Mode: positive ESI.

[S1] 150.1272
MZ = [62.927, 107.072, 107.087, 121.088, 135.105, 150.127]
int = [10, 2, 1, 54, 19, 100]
ion = ["", "", "", "C8H11N+•", "", "C10H16N+ (precursor)"]
Best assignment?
The ion is C10H16N+. Confidence 1.00. Elutes at 18.1 min.

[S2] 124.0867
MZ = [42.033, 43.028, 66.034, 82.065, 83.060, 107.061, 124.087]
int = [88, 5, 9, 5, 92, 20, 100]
ion = ["C2H4N+ (C4H6N2 lost)", "", "C4H4N+ (C2H6N2 lost)", "C5H8N+ (CH2N2 lost)", "C4H7N2+ (C2H3N lost)", "C6H7N2+ (NH3 lost)", "C6H10N3+ (precursor)"]
Which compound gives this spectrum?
The ion is C6H10N3+. Confidence 1.00. Elutes at 18.1 min.

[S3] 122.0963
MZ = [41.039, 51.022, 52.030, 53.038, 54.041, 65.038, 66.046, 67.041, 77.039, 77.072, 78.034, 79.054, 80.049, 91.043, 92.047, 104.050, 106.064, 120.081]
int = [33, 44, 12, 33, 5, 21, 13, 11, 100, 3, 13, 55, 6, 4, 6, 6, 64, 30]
ion = ["C3H5+ (C5H7N lost)", "C4H3+ (C4H9N lost)", "", "C4H5+ (C4H7N lost)", "", "C5H5+ (C3H7N lost)", "", "", "C6H5+ (C2H7N lost)", "", "C5H4N+ (C3H8 lost)", "C6H7+ (C2H5N lost)", "C5H6N+ (C3H6 lost)", "", "", "", "C7H8N+ (CH4 lost)", ""]
Best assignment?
Ion C8H12N+, likely [M+H]+ of C8H11N; structure open. Confidence 0.99. Elutes at 18.1 min.
Structure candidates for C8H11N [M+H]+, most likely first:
2,4,6-Trimethylpyridine, Cc1cc(C)nc(C)c1 0.28
2,3,6-trimethylpyridine, Cc1ccc(C)c(C)n1 0.06
2,3,5-Trimethylpyridine, Cc1cnc(C)c(C)c1 0.04
not listed 0.62

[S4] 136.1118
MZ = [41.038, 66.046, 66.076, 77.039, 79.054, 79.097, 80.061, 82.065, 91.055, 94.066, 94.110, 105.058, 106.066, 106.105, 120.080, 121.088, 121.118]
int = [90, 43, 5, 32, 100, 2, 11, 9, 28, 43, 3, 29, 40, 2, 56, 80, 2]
ion = ["C3H5+ (C6H9N lost)", "", "", "C6H5+ (C3H9N lost)", "C6H7+ (C3H7N lost)", "", "", "C5H8N+ (C4H6 lost)", "C7H7+ (C2H7N lost)", "", "", "", "C7H8N+ (C2H6 lost)", "", "C8H10N+ (CH4 lost)", "C8H11N+•", ""]
Which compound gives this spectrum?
The ion is C9H14N+. Confidence 1.00. Elutes at 18.1 min.

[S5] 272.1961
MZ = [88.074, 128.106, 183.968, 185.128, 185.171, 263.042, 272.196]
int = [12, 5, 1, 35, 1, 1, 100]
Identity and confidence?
No confident match or formula. Elutes at 18.1 min.

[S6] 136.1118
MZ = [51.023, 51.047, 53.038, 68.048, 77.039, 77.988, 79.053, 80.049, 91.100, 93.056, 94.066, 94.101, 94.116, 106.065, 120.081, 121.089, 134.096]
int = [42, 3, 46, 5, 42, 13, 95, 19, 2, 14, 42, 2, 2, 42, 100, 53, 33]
ion = ["C4H3+ (C5H11N lost)", "", "C4H5+ (C5H9N lost)", "C4H6N+ (C5H8 lost)", "C6H5+ (C3H9N lost)", "", "C6H7+ (C3H7N lost)", "C5H6N+ (C4H8 lost)", "", "", "", "", "", "C7H8N+ (C2H6 lost)", "C8H10N+ (CH4 lost)", "C8H11N+•", ""]
What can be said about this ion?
The ion is C9H14N+. Confidence 1.00. Elutes at 18.1 min.

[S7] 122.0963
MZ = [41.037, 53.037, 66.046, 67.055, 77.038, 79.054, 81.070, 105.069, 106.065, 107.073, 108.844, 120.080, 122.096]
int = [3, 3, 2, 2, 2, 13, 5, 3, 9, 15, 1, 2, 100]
ion = ["", "", "", "C5H7+ (C3H5N lost)", "C6H5+ (C2H7N lost)", "C6H7+ (C2H5N lost)", "C6H9+ (C2H3N lost)", "C8H9+ (NH3 lost)", "C7H8N+ (CH4 lost)", "C7H9N+•", "", "", "C8H12N+ (precursor)"]
Annotation?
The ion is C8H12N+. Likely class: Pyridines and derivatives. Confidence 1.00. Elutes at 18.1 min.

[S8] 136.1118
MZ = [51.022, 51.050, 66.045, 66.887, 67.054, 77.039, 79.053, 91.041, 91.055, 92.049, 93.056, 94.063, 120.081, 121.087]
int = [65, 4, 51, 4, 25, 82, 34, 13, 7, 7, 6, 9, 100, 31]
ion = ["C4H3+ (C5H11N lost)", "", "", "", "C5H7+ (C4H7N lost)", "C6H5+ (C3H9N lost)", "C6H7+ (C3H7N lost)", "", "C7H7+ (C2H7N lost)", "C6H6N+ (C3H8 lost)", "", "", "C8H10N+ (CH4 lost)", ""]
Best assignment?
The ion is C9H14N+. Confidence 1.00. Elutes at 18.2 min.

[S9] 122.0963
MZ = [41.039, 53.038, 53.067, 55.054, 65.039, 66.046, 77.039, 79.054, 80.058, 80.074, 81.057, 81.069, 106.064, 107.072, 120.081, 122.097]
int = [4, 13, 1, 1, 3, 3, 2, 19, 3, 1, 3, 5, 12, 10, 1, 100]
ion = ["C3H5+ (C5H7N lost)", "C4H5+ (C4H7N lost)", "", "C4H7+ (C4H5N lost)", "C5H5+ (C3H7N lost)", "", "C6H5+ (C2H7N lost)", "C6H7+ (C2H5N lost)", "", "", "", "C6H9+ (C2H3N lost)", "C7H8N+ (CH4 lost)", "C7H9N+•", "", "C8H12N+ (precursor)"]
Which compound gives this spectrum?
The ion is C8H12N+. Confidence 1.00. Elutes at 18.2 min.

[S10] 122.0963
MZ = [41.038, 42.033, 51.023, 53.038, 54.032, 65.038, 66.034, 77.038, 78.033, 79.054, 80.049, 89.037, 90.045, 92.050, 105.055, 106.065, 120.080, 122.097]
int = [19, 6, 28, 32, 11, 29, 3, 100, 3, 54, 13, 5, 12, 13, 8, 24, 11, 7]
ion = ["C3H5+ (C5H7N lost)", "C2H4N+ (C6H8 lost)", "C4H3+ (C4H9N lost)", "C4H5+ (C4H7N lost)", "", "C5H5+ (C3H7N lost)", "", "C6H5+ (C2H7N lost)", "", "C6H7+ (C2H5N lost)", "C5H6N+ (C3H6 lost)", "", "", "C6H6N+ (C2H6 lost)", "", "C7H8N+ (CH4 lost)", "", "C8H12N+ (precursor)"]
Annotation?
Ion C8H12N+, likely [M+H]+ of C8H11N; structure open. Confidence 0.98. Elutes at 18.2 min.
Structure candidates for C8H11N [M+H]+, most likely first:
2,4,6-Trimethylpyridine, Cc1cc(C)nc(C)c1 0.28
2,3,6-trimethylpyridine, Cc1ccc(C)c(C)n1 0.06
2,3,5-Trimethylpyridine, Cc1cnc(C)c(C)c1 0.04
not listed 0.62

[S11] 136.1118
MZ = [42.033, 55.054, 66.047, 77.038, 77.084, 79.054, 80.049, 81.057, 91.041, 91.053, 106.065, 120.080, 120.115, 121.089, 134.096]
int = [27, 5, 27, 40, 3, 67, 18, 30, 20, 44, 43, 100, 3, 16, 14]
ion = ["C2H4N+ (C7H10 lost)", "C4H7+ (C5H7N lost)", "", "C6H5+ (C3H9N lost)", "", "C6H7+ (C3H7N lost)", "C5H6N+ (C4H8 lost)", "", "", "", "C7H8N+ (C2H6 lost)", "C8H10N+ (CH4 lost)", "", "C8H11N+•", ""]
Annotation?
The ion is C9H14N+. Confidence 1.00. Elutes at 18.2 min.

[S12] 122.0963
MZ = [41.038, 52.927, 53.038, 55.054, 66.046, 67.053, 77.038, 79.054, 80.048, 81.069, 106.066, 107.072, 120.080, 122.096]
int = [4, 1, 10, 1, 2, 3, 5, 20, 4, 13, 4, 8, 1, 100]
ion = ["C3H5+ (C5H7N lost)", "", "C4H5+ (C4H7N lost)", "C4H7+ (C4H5N lost)", "", "C5H7+ (C3H5N lost)", "C6H5+ (C2H7N lost)", "C6H7+ (C2H5N lost)", "C5H6N+ (C3H6 lost)", "C6H9+ (C2H3N lost)", "", "C7H9N+•", "", "C8H12N+ (precursor)"]
Annotation?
The ion is C8H12N+. Likely class: Pyridines and derivatives. Confidence 1.00. Elutes at 18.2 min.

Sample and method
Species: Aspergillus section Flavi
Instrument: Agilent Quadrupole Time-of-Flight LC/MS
Study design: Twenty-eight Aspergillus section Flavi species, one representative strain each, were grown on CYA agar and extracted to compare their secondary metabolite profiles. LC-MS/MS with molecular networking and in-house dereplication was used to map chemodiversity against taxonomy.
This injection: medium: Czapek yeast agar (CYA); time: 7 days; material: agar culture plugs; extract: isopropanol:ethyl acetate (1:3) with 1% formic acid
Title: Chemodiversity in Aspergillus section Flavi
